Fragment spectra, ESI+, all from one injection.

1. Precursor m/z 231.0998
107.048 35.1 = C7H7O+ hydroxybenzyl
108.052 5.6
121.063 48.4 = C8H9O+ (*CCc1ccc(O)cc1)
123.047 5.1
125.059 7.9 = C7H9O2+ (*Cc1cc(O)cc(O)c1)
137.058 100.0 = C8H9O2+ (*CCc1cc(O)cc(O)c1)
138.064 4.5
231.100 72.4 = C14H15O3+ (precursor)
ID: [M+H]+, C14H14O3, Oc1ccc(CCc2cc(O)cc(O)c2)cc1, Dihydroresveratrol [level 2]. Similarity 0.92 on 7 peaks. It comes off at 3.4 min.

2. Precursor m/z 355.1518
179.033 100.0 = C9H7O4+
180.036 6.4
299.092 11.5
353.232 10.9
355.152 34.3 = C21H23O5+ (precursor)
ID: C21H23O5+; most likely C21H22O5 as [M+H]+. No structure assigned. (p = 0.93). It comes off at 4.4 min.
Possible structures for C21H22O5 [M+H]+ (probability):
  isoxanthohumol, COc1cc(O)c(CC=C(C)C)c2c1C(=O)CC(c1ccc(O)cc1)O2 (0.20)
  CC(C)=CCc1c(O)cc(CO)c2c1OC(c1ccc(O)cc1)CC2=O (0.07)
  COc1cc(O)c(CC=C(C)C)c2c1C(=O)CC(c1cccc(O)c1)O2 (in silico) (0.03)
  other (0.70)

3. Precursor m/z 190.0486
133.051 5.1
140.115 7.0
144.042 13.7 = C9H6NO+ loss of CH2O2
147.033 5.9
147.922 5.7
158.069 10.0
162.053 56.3 = C9H8NO2+ loss of CO
179.044 7.0
190.048 100.0 = C10H8NO3+ (precursor)
ID: C10H8NO3+; most likely C10H7NO3 as [M+H]+. No structure assigned. (p = 0.97). It comes off at 1.9 min.
Possible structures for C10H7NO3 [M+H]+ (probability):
  Kynurenic acid, O=C(O)c1cc(=O)c2ccccc2[nH]1 (0.35)
  8-hydroxy-2-quinolinecarboxylic acid, O=C(O)c1ccc2cccc(O)c2n1 (0.06)
  (4-oxo-1H-quinolin-2-yl) formate, O=COc1cc(=O)c2ccccc2[nH]1 (0.03)
  other (0.56)

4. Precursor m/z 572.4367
80.053 4.0
85.101 14.9 = C6H13+
87.045 4.7
89.058 40.7 = C4H9O2+
110.107 3.9
115.050 3.4
133.084 49.1 = C6H13O3+
134.087 4.1
141.165 14.7
146.093 3.5
155.099 4.2
177.113 14.7 = C11H15NO+•
187.144 4.8
195.114 3.4 = C15H15+
199.117 6.4
201.164 3.3
221.134 5.5
229.156 3.3 = C16H21O+
239.141 4.2 = C17H19O+
265.158 3.7
273.185 4.5
319.205 4.0
325.233 3.6
393.220 4.2
415.250 17.6 = C18H39O10+
416.256 4.9
421.341 3.3
463.733 3.8
494.297 3.9
505.261 4.9
535.248 3.3
555.355 3.4
555.408 47.3 = C28H59O10+ loss of NH3
556.412 5.6
569.982 3.4
572.434 100.0 = C28H62NO10+ (precursor)
ID: The ion is C28H62NO10+. (p = 0.99). It comes off at 5.9 min.

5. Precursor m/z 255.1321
84.075 8.7
96.081 8.4 = C6H10N+
132.079 6.7 = C9H10N+
133.076 7.0 = C8H9N2+
143.040 10.5
146.092 7.0
147.074 7.3 = C5H11N2O3+
147.101 4.9
148.111 100.0 = C10H14N+
149.098 4.7
149.120 8.7
158.095 8.7 = C11H12N+ loss of CH7NO4
159.946 6.1
163.122 7.8 = C10H15N2+ loss of C2H4O4
175.024 8.1
175.120 93.9 = C11H15N2+ loss of CH4O4
176.118 20.6
180.098 5.8
192.097 10.2
195.117 7.3
212.061 5.5
213.924 10.8
219.107 13.4
220.107 7.3
230.013 6.4
231.996 8.1
233.060 4.7
237.042 8.7
237.119 16.6
238.128 7.8
239.142 7.6
253.075 10.2
255.134 12.2 = C12H19N2O4+ (precursor)
ID: C12H19N2O4+; most likely C12H18N2O4 as [M+H]+. No structure assigned. (p = 0.94). It comes off at 1.2 min.
Possible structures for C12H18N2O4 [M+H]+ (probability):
  pyrraline, NC(CCCCn1c(C=O)ccc1CO)C(=O)O (0.30)
  other (0.70)

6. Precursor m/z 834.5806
89.059 12.0
133.085 13.4
177.111 8.1
227.199 100.0 = C14H27O2+
228.203 13.5
817.561 4.7
832.548 10.2
833.052 9.4
834.581 70.8 = C44H85NO11P+ (precursor)
ID: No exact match. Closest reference: *OCC(COP(=O)(O)OCC(CO)O*)O* with * = 3 chains, 42:2 in total ([M+NH4]+ 890.6481), shifted by -56.0626 (-C4H8). Likely C44H81O11P, observed as [M+NH4]+. The formula is firmer than the structure. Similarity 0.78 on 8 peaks. It comes off at 6.2 min.

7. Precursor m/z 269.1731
81.068 3.3 = C6H9+
83.045 4.2
95.085 7.2 = C7H11+
107.084 7.9 = C8H11+
109.101 5.5 = C8H13+
113.074 3.8
117.068 7.2 = C9H9+
121.101 3.5
123.120 4.3
125.057 4.0 = C7H9O2+
131.047 4.0
131.083 3.9
133.101 7.5 = C10H13+
135.118 8.1
141.053 3.5 = C7H9O3+
141.088 4.0
144.082 3.7
145.095 3.7
147.113 4.0
149.135 3.7
151.112 9.0
163.146 11.4 = C12H19+
173.129 4.6 = C13H17+ loss of C2H8O4
175.109 11.2 = C12H15O+ loss of C3H10O3
177.129 8.7
179.105 13.4 = C11H15O2+ loss of C4H10O2
191.144 17.9
199.032 5.9
205.156 6.6 = C14H21O+ loss of CH2O2 + H2O
207.142 5.8
209.150 5.1
215.142 14.6 = C15H19O+ loss of 3 H2O
216.087 3.7
233.152 28.0 = C15H21O2+ loss of 2 H2O
251.162 18.2 = C15H23O3+ loss of H2O
269.173 100.0 = C15H25O4+ (precursor)
ID: The ion is C15H25O4+. (p = 0.98). It comes off at 2.4 min.

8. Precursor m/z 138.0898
93.069 5.4 = C7H9+ loss of CH3NO
121.063 100.0 = C8H9O+ loss of NH3
122.067 5.5
138.089 10.5 = C8H12NO+ (precursor)
ID: The ion is C8H12NO+. (p = 1.00). It comes off at 0.5 min.

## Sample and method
Organism: Homo sapiens
Acquired on: maXis
Study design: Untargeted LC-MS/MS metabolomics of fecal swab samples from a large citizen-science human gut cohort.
Material: feces
Extract: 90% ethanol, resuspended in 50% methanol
Clinical group: healthy
Data set: AmericanGut3K dataset
